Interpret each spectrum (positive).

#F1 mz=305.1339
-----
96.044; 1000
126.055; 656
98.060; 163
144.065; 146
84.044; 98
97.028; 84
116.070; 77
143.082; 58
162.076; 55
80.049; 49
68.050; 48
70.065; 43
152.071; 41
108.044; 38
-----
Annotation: Composition C12H21N2O7+; not identified further. Estimated probability 0.99. Retention time: 1.2 min.
Assigned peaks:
- 68.050: C4H6N+
- 70.065: C4H8N+
- 80.049: C5H6N+
- 84.044: C4H6NO+
- 96.044: C5H6NO+
- 97.028: C5H5O2+
- 98.060: C5H8NO+
- 116.070: C5H10NO2+ (loss of C7H11NO5)
- 126.055: C6H8NO2+ (loss of C6H13NO5)
- 143.082: C6H11N2O2+ (loss of C6H10O5)
- 144.065: C6H10NO3+ (loss of C6H11NO4)
- 152.071: C8H10NO2+ (loss of C4H11NO5)
- 162.076: C6H12NO4+ (loss of C6H9NO3)
Possible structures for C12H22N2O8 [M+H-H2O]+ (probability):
- CC(NC(=O)C(C)OC1C(N)C(O)OC(CO)C1O)C(=O)O 0.30
- not listed 0.70

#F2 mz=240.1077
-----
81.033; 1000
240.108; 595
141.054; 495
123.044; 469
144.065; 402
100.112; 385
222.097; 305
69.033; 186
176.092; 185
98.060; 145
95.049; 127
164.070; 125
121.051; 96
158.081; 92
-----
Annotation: Composition C8H18NO7+; not identified further. This ion alone may not settle the call. Estimated probability 0.95. Retention time: 1.2 min.
Assigned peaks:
- 69.033: C4H5O+ (loss of C4H13NO6)
- 81.033: C5H5O+ (loss of C3H13NO6)
- 95.049: C6H7O+ (loss of C2H11NO6)
- 98.060: C5H8NO+ (loss of C3H10O6)
- 100.112: C6H14N+ (loss of C2H4O7)
- 121.051: C4H9O4+ (loss of C4H9NO3)
- 123.044: C7H7O2+ (loss of CH11NO5)
- 141.054: C7H9O3+ (loss of CH9NO4)
- 144.065: C6H10NO3+ (loss of C2H8O4)
- 158.081: C7H12NO3+ (loss of CH6O4)
- 176.092: C7H14NO4+ (loss of CH2O2 + H2O)
- 222.097: C8H16NO6+ (loss of H2O)
- 240.108: C8H18NO7+ (precursor)

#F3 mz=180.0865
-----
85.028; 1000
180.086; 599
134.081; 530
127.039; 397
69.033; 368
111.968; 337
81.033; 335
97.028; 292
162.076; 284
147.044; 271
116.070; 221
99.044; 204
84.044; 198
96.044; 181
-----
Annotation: C6H14NO5+; most likely C6H13NO5 as [M+H]+. No structure assigned. Estimated probability 0.92. Retention time: 1.3 min.
Assigned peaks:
- 69.033: C4H5O+ (loss of C2H9NO4)
- 81.033: C5H5O+ (loss of CH9NO4)
- 84.044: C4H6NO+ (loss of C2H8O4)
- 85.028: C4H5O2+ (loss of C2H9NO3)
- 96.044: C5H6NO+ (loss of CH8O4)
- 97.028: C5H5O2+ (loss of CH9NO3)
- 99.044: C5H7O2+ (loss of CH7NO3)
- 116.070: C5H10NO2+ (loss of CH2O2 + H2O)
- 127.039: C6H7O3+ (loss of 2 H2O + NH3)
- 134.081: C5H12NO3+ (loss of CH2O2)
- 162.076: C6H12NO4+ (loss of H2O)
- 180.086: C6H14NO5+ (precursor)
Possible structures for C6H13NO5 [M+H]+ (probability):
- 2-amino-6-(hydroxymethyl)oxane-3,4,5-triol, NC1OC(CO)C(O)C(O)C1O 0.26
- 2-amino-5-[(1R)-1,2-dihydroxyethyl]oxolane-3,4-diol, NC1OC(C(O)CO)C(O)C1O 0.08
- 2-amino-2,5-bis(hydroxymethyl)oxolane-3,4-diol, NC1(CO)OC(CO)C(O)C1O 0.06
- 2-[amino(hydroxy)methyl]-5-(hydroxymethyl)oxolane-3,4-diol, NC(O)C1OC(CO)C(O)C1O 0.03
- not listed 0.57

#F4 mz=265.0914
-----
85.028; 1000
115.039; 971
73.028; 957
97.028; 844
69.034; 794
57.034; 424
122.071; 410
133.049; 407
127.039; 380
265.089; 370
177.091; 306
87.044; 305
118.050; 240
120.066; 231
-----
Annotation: Composition C10H17O8+; not identified further. Estimated probability 1.00. Retention time: 1.3 min.
Assigned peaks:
- 57.034: C3H5O+
- 69.034: C4H5O+ (loss of C6H12O7)
- 73.028: C3H5O2+ (loss of C7H12O6)
- 85.028: C4H5O2+ (loss of C6H12O6)
- 87.044: C4H7O2+ (loss of C6H10O6)
- 97.028: C5H5O2+ (loss of C5H12O6)
- 115.039: C5H7O3+ (loss of C5H10O5)
- 127.039: C6H7O3+ (loss of C4H10O5)
- 133.049: C5H9O4+ (loss of C5H8O4)
- 265.089: C10H17O8+ (precursor)

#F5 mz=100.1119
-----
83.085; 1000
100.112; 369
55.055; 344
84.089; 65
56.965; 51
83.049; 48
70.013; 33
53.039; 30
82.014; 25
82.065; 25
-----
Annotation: Composition C6H14N+; not identified further. Likely class: Organonitrogen compounds. Estimated probability 1.00. Retention time: 1.3 min.
Assigned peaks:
- 55.055: C4H7+ (loss of C2H7N)
- 83.085: C6H11+ (loss of NH3)
- 100.112: C6H14N+ (precursor)

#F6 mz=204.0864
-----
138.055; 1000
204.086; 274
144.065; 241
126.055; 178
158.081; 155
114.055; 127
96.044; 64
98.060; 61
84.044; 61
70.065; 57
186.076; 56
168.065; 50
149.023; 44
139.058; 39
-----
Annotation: Composition C8H14NO5+; not identified further. Likely class: Organooxygen compounds. Estimated probability 1.00. Retention time: 1.3 min.
Assigned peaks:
- 70.065: C4H8N+ (loss of C4H6O5)
- 84.044: C4H6NO+ (loss of C4H8O4)
- 96.044: C5H6NO+ (loss of C3H8O4)
- 98.060: C5H8NO+ (loss of C3H6O4)
- 114.055: C5H8NO2+ (loss of C3H6O3)
- 126.055: C6H8NO2+ (loss of C2H6O3)
- 138.055: C7H8NO2+ (loss of CH6O3)
- 144.065: C6H10NO3+ (loss of C2H4O2)
- 158.081: C7H12NO3+ (loss of CH2O2)
- 168.065: C8H10NO3+ (loss of 2 H2O)
- 186.076: C8H12NO4+ (loss of H2O)
- 204.086: C8H14NO5+ (precursor)

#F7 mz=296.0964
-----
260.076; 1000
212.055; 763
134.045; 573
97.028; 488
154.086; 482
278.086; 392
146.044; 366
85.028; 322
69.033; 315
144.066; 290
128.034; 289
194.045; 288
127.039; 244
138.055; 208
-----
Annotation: C10H18NO9+; most likely C10H17NO9 as [M+H]+. No structure assigned. Likely class: Carboxylic acids and derivatives. Estimated probability 0.94. Retention time: 1.3 min.
Assigned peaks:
- 69.033: C4H5O+
- 85.028: C4H5O2+
- 97.028: C5H5O2+ (loss of C5H13NO7)
- 127.039: C6H7O3+ (loss of C4H11NO6)
- 128.034: C5H6NO3+ (loss of C5H12O6)
- 134.045: C4H8NO4+ (loss of C6H10O5)
- 138.055: C7H8NO2+ (loss of C3H10O7)
- 144.066: C6H10NO3+ (loss of C4H8O6)
- 146.044: C5H8NO4+ (loss of C5H10O5)
- 154.086: C8H12NO2+ (loss of C2H6O7)
- 194.045: C9H8NO4+ (loss of CH10O5)
- 212.055: C9H10NO5+ (loss of CH8O4)
- 260.076: C10H14NO7+ (loss of 2 H2O)
- 278.086: C10H16NO8+ (loss of H2O)
Possible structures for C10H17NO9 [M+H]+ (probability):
- O=C(O)CC(NCC(=O)C(O)C(O)C(O)CO)C(=O)O 0.27
- O=C(O)CC(NCC1(O)OC(CO)C(O)C1O)C(=O)O 0.06
- not listed 0.67

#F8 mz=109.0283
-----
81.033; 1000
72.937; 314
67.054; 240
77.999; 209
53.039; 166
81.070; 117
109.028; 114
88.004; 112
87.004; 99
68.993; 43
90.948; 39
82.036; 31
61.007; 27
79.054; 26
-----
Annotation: Composition C6H5O2+; not identified further. May be an in-source fragment. Estimated probability 0.98. Retention time: 1.3 min.
Assigned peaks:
- 53.039: C4H5+ (loss of C2O2)
- 81.033: C5H5O+ (loss of CO)
- 109.028: C6H5O2+ (precursor)

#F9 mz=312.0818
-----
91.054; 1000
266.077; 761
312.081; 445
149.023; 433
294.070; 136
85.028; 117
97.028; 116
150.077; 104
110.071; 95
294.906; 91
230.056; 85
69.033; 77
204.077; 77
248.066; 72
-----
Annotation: Level 4: C12H13N3O7 | [M+H]+. Retention time: 1.3 min.
Assigned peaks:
- 69.033: C4H5O+
- 85.028: C4H5O2+
- 91.054: C7H7+
- 97.028: C5H5O2+
- 110.071: C5H8N3+
- 149.023: C8H5O3+ (loss of C4H9N3O4)
- 204.077: C10H10N3O2+ (loss of C2H4O5)
- 230.056: C11H8N3O3+ (loss of CH6O4)
- 248.066: C11H10N3O4+ (loss of CH2O2 + H2O)
- 266.077: C11H12N3O5+ (loss of CH2O2)
- 294.070: C12H12N3O6+ (loss of H2O)
- 312.081: C12H14N3O7+ (precursor)

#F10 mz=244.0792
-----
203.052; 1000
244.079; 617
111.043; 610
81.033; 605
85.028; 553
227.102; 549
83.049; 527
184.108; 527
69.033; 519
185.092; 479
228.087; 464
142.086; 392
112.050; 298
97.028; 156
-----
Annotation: C8H15NNaO6+; most likely C8H15NO6 as [M+Na]+. No structure assigned. This ion alone may not settle the call. Estimated probability 0.91. Retention time: 1.3 min.
Assigned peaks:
- 69.033: C4H5O+ (loss of C4H10NNaO5)
- 81.033: C5H5O+ (loss of C3H10NNaO5)
- 83.049: C5H7O+ (loss of C3H8NNaO5)
- 85.028: C4H5O2+ (loss of C4H10NNaO4)
- 97.028: C5H5O2+ (loss of C3H10NNaO4)
- 111.043: C6H7O2+ (loss of C2H8NNaO4)
- 142.086: C7H12NO2+ (loss of CH3NaO4)
- 203.052: C6H12NaO6+ (loss of C2H3N)
- 244.079: C8H15NNaO6+ (precursor)

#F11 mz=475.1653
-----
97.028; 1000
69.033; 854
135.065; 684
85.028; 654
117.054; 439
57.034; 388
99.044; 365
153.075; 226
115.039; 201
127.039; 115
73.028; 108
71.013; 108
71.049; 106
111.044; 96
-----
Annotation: Composition C17H31O15+; not identified further. Estimated probability 0.96. Retention time: 1.4 min.
Assigned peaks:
- 57.034: C3H5O+
- 69.033: C4H5O+
- 71.013: C3H3O2+
- 71.049: C4H7O+
- 73.028: C3H5O2+
- 85.028: C4H5O2+
- 97.028: C5H5O2+
- 99.044: C5H7O2+
- 111.044: C6H7O2+
- 115.039: C5H7O3+
- 117.054: C5H9O3+
- 127.039: C6H7O3+
- 135.065: C5H11O4+
- 153.075: C5H13O5+

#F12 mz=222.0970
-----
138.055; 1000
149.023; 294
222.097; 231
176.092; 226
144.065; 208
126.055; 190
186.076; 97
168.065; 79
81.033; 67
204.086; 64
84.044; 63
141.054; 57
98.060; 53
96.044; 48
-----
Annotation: Composition C8H16NO6+; not identified further. Estimated probability 1.00. Retention time: 1.4 min.
Assigned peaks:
- 81.033: C5H5O+ (loss of C3H11NO5)
- 84.044: C4H6NO+ (loss of C4H10O5)
- 96.044: C5H6NO+ (loss of C3H10O5)
- 98.060: C5H8NO+ (loss of C3H8O5)
- 126.055: C6H8NO2+ (loss of C2H8O4)
- 138.055: C7H8NO2+ (loss of CH8O4)
- 141.054: C7H9O3+ (loss of CH7NO3)
- 144.065: C6H10NO3+ (loss of C2H6O3)
- 168.065: C8H10NO3+ (loss of 3 H2O)
- 176.092: C7H14NO4+ (loss of CH2O2)
- 186.076: C8H12NO4+ (loss of 2 H2O)
- 204.086: C8H14NO5+ (loss of H2O)
- 222.097: C8H16NO6+ (precursor)

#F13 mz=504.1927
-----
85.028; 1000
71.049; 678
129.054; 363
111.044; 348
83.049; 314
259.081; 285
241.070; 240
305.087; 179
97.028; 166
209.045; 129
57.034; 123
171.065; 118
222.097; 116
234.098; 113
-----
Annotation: C18H34NO15+; most likely C18H30O15 as [M+NH4]+. No structure assigned. Likely class: Organooxygen compounds. Estimated probability 0.98. Retention time: 1.4 min.
Assigned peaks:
- 57.034: C3H5O+
- 71.049: C4H7O+
- 83.049: C5H7O+
- 85.028: C4H5O2+
- 97.028: C5H5O2+
- 111.044: C6H7O2+
- 129.054: C6H9O3+
- 171.065: C8H11O4+
- 209.045: C10H9O5+
- 222.097: C8H16NO6+
- 234.098: C9H16NO6+
- 241.070: C11H13O6+
- 259.081: C11H15O7+

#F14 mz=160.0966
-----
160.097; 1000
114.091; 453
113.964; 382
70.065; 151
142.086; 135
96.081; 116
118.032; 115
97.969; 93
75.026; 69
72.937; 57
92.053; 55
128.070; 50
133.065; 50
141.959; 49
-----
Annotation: Composition C7H14NO3+; not identified further. Likely class: Carboxylic acids and derivatives. Estimated probability 0.99. Retention time: 1.4 min.
Assigned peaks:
- 70.065: C4H8N+ (loss of C3H6O3)
- 96.081: C6H10N+ (loss of CH2O2 + H2O)
- 114.091: C6H12NO+ (loss of CH2O2)
- 128.070: C6H10NO2+ (loss of CH4O)
- 142.086: C7H12NO2+ (loss of H2O)
- 160.097: C7H14NO3+ (precursor)

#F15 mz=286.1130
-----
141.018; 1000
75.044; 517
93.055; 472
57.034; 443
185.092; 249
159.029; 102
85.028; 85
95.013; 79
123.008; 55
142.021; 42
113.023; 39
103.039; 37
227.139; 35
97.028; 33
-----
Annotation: C9H20NO9+; most likely C9H16O9 as [M+NH4]+. No structure assigned. Estimated probability 0.95. Retention time: 1.4 min.
Assigned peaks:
- 57.034: C3H5O+
- 75.044: C3H7O2+
- 85.028: C4H5O2+
- 93.055: C3H9O3+ (loss of C6H11NO6)
- 95.013: C5H3O2+ (loss of C4H17NO7)
- 141.018: C6H5O4+ (loss of C3H15NO5)
- 159.029: C6H7O5+ (loss of C3H13NO4)

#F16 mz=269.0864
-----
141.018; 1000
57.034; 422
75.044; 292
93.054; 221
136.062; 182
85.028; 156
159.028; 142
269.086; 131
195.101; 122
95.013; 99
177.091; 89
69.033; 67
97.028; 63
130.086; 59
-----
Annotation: C9H17O9+; most likely C9H16O9 as [M+H]+. No structure assigned. Estimated probability 0.97. Retention time: 1.4 min.
Assigned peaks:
- 57.034: C3H5O+
- 69.033: C4H5O+
- 75.044: C3H7O2+ (loss of C6H10O7)
- 85.028: C4H5O2+ (loss of C5H12O7)
- 93.054: C3H9O3+ (loss of C6H8O6)
- 95.013: C5H3O2+ (loss of C4H14O7)
- 97.028: C5H5O2+ (loss of C4H12O7)
- 141.018: C6H5O4+ (loss of C3H12O5)
- 159.028: C6H7O5+ (loss of C3H10O4)
- 269.086: C9H17O9+ (precursor)
Possible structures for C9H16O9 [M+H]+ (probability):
- O=C(O)C1OC(OCC(O)CO)C(O)C(O)C1O (in silico) 0.06
- O=C(O)C1OC(OC(CO)CO)C(O)C(O)C1O (in silico) 0.05
- not listed 0.89

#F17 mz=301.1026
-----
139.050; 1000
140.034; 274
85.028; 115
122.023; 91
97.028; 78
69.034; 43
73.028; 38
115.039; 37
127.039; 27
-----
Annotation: C12H17N2O7+; most likely C12H16N2O7 as [M+H]+. No structure assigned. Estimated probability 0.99. Retention time: 1.4 min.
Assigned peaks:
- 69.034: C4H5O+
- 85.028: C4H5O2+
- 97.028: C5H5O2+
- 122.023: C6H4NO2+ (loss of C6H13NO5)
- 139.050: C6H7N2O2+ (loss of C6H10O5)
- 140.034: C6H6NO3+ (loss of C6H11NO4)

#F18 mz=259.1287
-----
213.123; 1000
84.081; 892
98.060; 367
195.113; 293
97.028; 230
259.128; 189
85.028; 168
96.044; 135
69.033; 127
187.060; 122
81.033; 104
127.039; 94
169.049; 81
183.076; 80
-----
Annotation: C11H19N2O5+; most likely C11H18N2O5 as [M+H]+. No structure assigned. Likely class: Carboxylic acids and derivatives. Estimated probability 0.91. Retention time: 1.4 min.
Assigned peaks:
- 69.033: C4H5O+ (loss of C7H14N2O4)
- 81.033: C5H5O+ (loss of C6H14N2O4)
- 84.081: C5H10N+ (loss of C6H9NO5)
- 85.028: C4H5O2+ (loss of C7H14N2O3)
- 96.044: C5H6NO+ (loss of C6H13NO4)
- 97.028: C5H5O2+ (loss of C6H14N2O3)
- 98.060: C5H8NO+ (loss of C6H11NO4)
- 127.039: C6H7O3+ (loss of C5H12N2O2)
- 169.049: C8H9O4+ (loss of C3H10N2O)
- 183.076: C8H11N2O3+ (loss of C3H8O2)
- 187.060: C8H11O5+ (loss of C3H8N2)
- 195.113: C10H15N2O2+ (loss of CH2O2 + H2O)
- 213.123: C10H17N2O3+ (loss of CH2O2)
- 259.128: C11H19N2O5+ (precursor)

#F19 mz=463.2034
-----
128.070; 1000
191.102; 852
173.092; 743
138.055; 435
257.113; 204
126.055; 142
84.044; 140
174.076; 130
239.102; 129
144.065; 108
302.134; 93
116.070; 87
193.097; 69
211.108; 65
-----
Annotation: C18H31N4O10+; most likely C18H30N4O10 as [M+H]+. No structure assigned. Estimated probability 0.94. Retention time: 1.4 min.
Assigned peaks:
- 84.044: C4H6NO+
- 116.070: C5H10NO2+
- 126.055: C6H8NO2+
- 128.070: C6H10NO2+
- 138.055: C7H8NO2+
- 144.065: C6H10NO3+
- 173.092: C7H13N2O3+
- 174.076: C7H12NO4+
- 191.102: C7H15N2O4+
- 193.097: C10H13N2O2+
- 211.108: C10H15N2O3+
- 239.102: C11H15N2O4+
- 257.113: C11H17N2O5+
- 302.134: C12H20N3O6+ (loss of C6H11NO4)
Possible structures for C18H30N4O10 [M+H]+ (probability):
- CC(O)C(=O)NC(C)C(=O)NC(CCC(=O)NC(CCCC(N)C(=O)O)C(=O)O)C(=O)O (in silico) 0.22
- not listed 0.78

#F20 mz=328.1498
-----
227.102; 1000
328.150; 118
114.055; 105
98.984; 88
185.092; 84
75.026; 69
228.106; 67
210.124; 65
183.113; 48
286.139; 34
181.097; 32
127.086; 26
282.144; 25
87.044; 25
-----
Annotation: Composition C14H22N3O6+; not identified further. Likely class: Carboxylic acids and derivatives. Estimated probability 0.92. Retention time: 1.5 min.
Assigned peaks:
- 114.055: C5H8NO2+
- 183.113: C9H15N2O2+ (loss of C5H7NO4)
- 185.092: C8H13N2O3+ (loss of C6H9NO3)
- 210.124: C10H16N3O2+ (loss of C4H6O4)
- 227.102: C10H15N2O4+ (loss of C4H7NO2)
- 328.150: C14H22N3O6+ (precursor)

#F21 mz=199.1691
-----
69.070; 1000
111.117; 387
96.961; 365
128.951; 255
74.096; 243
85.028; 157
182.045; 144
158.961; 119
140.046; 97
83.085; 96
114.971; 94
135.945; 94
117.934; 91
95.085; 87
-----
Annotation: C12H23O2+; most likely C12H22O2 as [M+H]+. No structure assigned. Estimated probability 0.91. Retention time: 1.6 min.
Assigned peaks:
- 69.070: C5H9+ (loss of C7H14O2)
- 83.085: C6H11+ (loss of C6H12O2)
- 85.028: C4H5O2+ (loss of C8H18)
- 95.085: C7H11+ (loss of C5H12O2)
- 111.117: C8H15+ (loss of C4H8O2)

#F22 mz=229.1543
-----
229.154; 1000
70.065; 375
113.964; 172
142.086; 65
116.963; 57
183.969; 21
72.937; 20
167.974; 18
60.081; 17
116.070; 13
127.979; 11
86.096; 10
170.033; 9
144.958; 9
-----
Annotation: C11H21N2O3+; most likely C11H20N2O3 as [M+H]+. No structure assigned. Likely class: Carboxylic acids and derivatives. Estimated probability 0.93. Retention time: 1.6 min.
Assigned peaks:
- 60.081: C3H10N+ (loss of C8H11NO3)
- 70.065: C4H8N+ (loss of C7H13NO3)
- 142.086: C7H12NO2+ (loss of C4H9NO)
- 229.154: C11H21N2O3+ (precursor)

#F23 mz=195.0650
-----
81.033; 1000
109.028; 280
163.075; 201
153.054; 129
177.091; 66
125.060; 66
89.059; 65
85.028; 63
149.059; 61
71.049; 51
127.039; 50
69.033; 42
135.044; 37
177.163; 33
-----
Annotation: Composition C10H11O4+; not identified further. Estimated probability 1.00. Retention time: 1.6 min.
Assigned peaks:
- 69.033: C4H5O+ (loss of C6H6O3)
- 71.049: C4H7O+ (loss of C6H4O3)
- 81.033: C5H5O+ (loss of C5H6O3)
- 85.028: C4H5O2+ (loss of C6H6O2)
- 109.028: C6H5O2+ (loss of C4H6O2)
- 125.060: C7H9O2+ (loss of C3H2O2)
- 127.039: C6H7O3+ (loss of C4H4O)
- 149.059: C9H9O2+ (loss of CH2O2)
- 153.054: C8H9O3+ (loss of C2H2O)

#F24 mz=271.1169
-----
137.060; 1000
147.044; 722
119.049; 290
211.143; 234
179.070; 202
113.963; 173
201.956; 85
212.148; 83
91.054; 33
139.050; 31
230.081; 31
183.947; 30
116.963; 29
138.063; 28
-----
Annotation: C13H19O6+; most likely C13H18O6 as [M+H]+. No structure assigned. Estimated probability 0.97. Retention time: 1.6 min.
Assigned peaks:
- 119.049: C8H7O+ (loss of C5H12O5)
- 137.060: C8H9O2+ (loss of C5H10O4)
- 147.044: C9H7O2+ (loss of C4H12O4)
- 179.070: C10H11O3+ (loss of C3H8O3)

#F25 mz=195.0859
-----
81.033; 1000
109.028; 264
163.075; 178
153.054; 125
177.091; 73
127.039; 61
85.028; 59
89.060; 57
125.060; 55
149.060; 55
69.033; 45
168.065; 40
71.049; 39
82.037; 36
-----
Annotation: C7H15O6+; most likely C7H14O6 as [M+H]+. No structure assigned. Estimated probability 0.96. Retention time: 1.6 min.
Assigned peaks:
- 69.033: C4H5O+ (loss of C3H10O5)
- 81.033: C5H5O+ (loss of C2H10O5)
- 85.028: C4H5O2+ (loss of C3H10O4)
- 89.060: C4H9O2+ (loss of C3H6O4)
- 109.028: C6H5O2+ (loss of CH10O4)
- 127.039: C6H7O3+ (loss of CH8O3)
Possible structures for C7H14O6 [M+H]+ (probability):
- Quebrachitol, COC1C(O)C(O)C(O)C(O)C1O 0.29
- not listed 0.71

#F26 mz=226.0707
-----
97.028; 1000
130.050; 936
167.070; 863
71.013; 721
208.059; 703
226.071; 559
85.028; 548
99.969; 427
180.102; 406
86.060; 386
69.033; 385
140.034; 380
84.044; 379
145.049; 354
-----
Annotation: Composition C10H12NO5+; not identified further. Estimated probability 0.91. Retention time: 1.6 min.
Assigned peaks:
- 69.033: C4H5O+ (loss of C6H7NO4)
- 71.013: C3H3O2+ (loss of C7H9NO3)
- 84.044: C4H6NO+ (loss of C6H6O4)
- 85.028: C4H5O2+ (loss of C6H7NO3)
- 86.060: C4H8NO+ (loss of C6H4O4)
- 97.028: C5H5O2+ (loss of C5H7NO3)
- 130.050: C5H8NO3+ (loss of C5H4O2)
- 140.034: C6H6NO3+ (loss of C4H6O2)
- 145.049: C6H9O4+ (loss of C4H3NO)
- 167.070: C9H11O3+ (loss of CHNO2)
- 208.059: C10H10NO4+ (loss of H2O)
- 226.071: C10H12NO5+ (precursor)

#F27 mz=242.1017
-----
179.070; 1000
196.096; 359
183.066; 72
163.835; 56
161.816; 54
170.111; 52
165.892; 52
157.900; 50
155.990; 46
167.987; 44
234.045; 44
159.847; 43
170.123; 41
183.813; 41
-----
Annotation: Composition C11H16NO5+; not identified further. Estimated probability 0.94. Retention time: 1.7 min.
Assigned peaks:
- 179.070: C10H11O3+ (loss of CH5NO2)
- 183.066: C9H11O4+ (loss of C2H5NO)
- 196.096: C10H14NO3+ (loss of CH2O2)

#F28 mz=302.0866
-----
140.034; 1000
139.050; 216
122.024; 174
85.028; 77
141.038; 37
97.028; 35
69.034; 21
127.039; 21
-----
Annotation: C12H16NO8+; most likely C12H15NO8 as [M+H]+. No structure assigned. Estimated probability 0.97. Retention time: 1.7 min.
Assigned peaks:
- 85.028: C4H5O2+
- 122.024: C6H4NO2+ (loss of C6H12O6)
- 140.034: C6H6NO3+ (loss of C6H10O5)
Possible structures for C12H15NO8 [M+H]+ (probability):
- O=C(O)c1cn(C2OC(CO)C(O)C(O)C2O)ccc1=O (in silico) 0.10
- O=C(O)c1cnccc1OC1OC(CO)C(O)C(O)C1O 0.07
- not listed 0.83

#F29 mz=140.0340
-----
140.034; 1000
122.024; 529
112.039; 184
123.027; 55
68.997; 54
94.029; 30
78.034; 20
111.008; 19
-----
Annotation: Composition C6H6NO3+; not identified further. Estimated probability 1.00. Retention time: 1.7 min.
Assigned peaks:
- 68.997: C3HO2+ (loss of C3H5NO)
- 94.029: C5H4NO+ (loss of CH2O2)
- 112.039: C5H6NO2+ (loss of CO)
- 122.024: C6H4NO2+ (loss of H2O)
- 140.034: C6H6NO3+ (precursor)

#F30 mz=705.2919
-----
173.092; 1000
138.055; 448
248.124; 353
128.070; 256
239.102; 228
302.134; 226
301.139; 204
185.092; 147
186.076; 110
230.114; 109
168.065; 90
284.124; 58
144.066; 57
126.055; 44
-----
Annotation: Composition C28H45N6O15+; not identified further. Likely class: Carboxylic acids and derivatives. Estimated probability 0.99. Retention time: 1.7 min.
Assigned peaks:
- 126.055: C6H8NO2+
- 128.070: C6H10NO2+
- 138.055: C7H8NO2+
- 144.066: C6H10NO3+
- 168.065: C8H10NO3+
- 173.092: C7H13N2O3+
- 185.092: C8H13N2O3+
- 230.114: C9H16N3O4+
- 248.124: C9H18N3O5+
- 284.124: C12H18N3O5+
- 302.134: C12H20N3O6+

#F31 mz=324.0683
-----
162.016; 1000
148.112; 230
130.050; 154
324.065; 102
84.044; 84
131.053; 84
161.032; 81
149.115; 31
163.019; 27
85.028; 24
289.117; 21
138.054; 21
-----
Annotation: C12H15NNaO8+; most likely C12H15NO8 as [M+Na]+. No structure assigned. This ion alone may not settle the call. Estimated probability 0.92. Retention time: 1.7 min.
Assigned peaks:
- 84.044: C4H6NO+
- 130.050: C5H8NO3+ (loss of C7H7NaO5)
- 162.016: C6H5NNaO3+ (loss of C6H10O5)
- 324.065: C12H15NNaO8+ (precursor)

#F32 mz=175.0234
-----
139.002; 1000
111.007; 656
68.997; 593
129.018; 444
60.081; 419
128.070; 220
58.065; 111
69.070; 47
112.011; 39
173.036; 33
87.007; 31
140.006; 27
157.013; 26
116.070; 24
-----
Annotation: Composition C6H7O6+; not identified further. Likely class: Carboxylic acids and derivatives. Estimated probability 1.00. Retention time: 1.7 min.
Assigned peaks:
- 68.997: C3HO2+ (loss of C3H6O4)
- 111.007: C5H3O3+ (loss of CH2O2 + H2O)
- 129.018: C5H5O4+ (loss of CH2O2)
Possible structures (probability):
- Citric acid, O=C(O)CC(O)(CC(=O)O)C(=O)O as [M+H-H2O]+ 0.30
- Aconitic acid, O=C(O)C=C(CC(=O)O)C(=O)O as [M+H]+ 0.11
- 3,4-dihydroxyhexa-2,4-dienedioic acid, O=C(O)C=C(O)C(O)=CC(=O)O as [M+H]+ 0.05
- not listed 0.54

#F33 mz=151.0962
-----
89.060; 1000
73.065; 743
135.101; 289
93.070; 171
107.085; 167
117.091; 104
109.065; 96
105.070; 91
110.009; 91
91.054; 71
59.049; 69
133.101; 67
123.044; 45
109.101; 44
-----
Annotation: C6H15O4+; most likely C6H14O4 as [M+H]+. No structure assigned. Likely class: Organooxygen compounds. Estimated probability 0.97. Retention time: 1.7 min.
Assigned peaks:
- 59.049: C3H7O+ (loss of C3H8O3)
- 73.065: C4H9O+ (loss of C2H6O3)
- 89.060: C4H9O2+ (loss of C2H6O2)
Possible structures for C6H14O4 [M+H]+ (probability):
- Triethylene glycol, OCCOCCOCCO 0.37
- 1-ethoxy-2-(2-hydroperoxyethoxy)ethane, CCOCCOCCOO 0.13
- not listed 0.50

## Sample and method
Organisms in the study include: Bacteria, Fungi
Instrument: Q Exactive Plus
Extract: 50% methanol soak
Method: reverse phase LC-MS/MS, Q Exactive Plus
Material: wood shavings extract
Project: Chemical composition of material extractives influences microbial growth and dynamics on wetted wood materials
Keywords: metabolomics, built environment, wood
Accession: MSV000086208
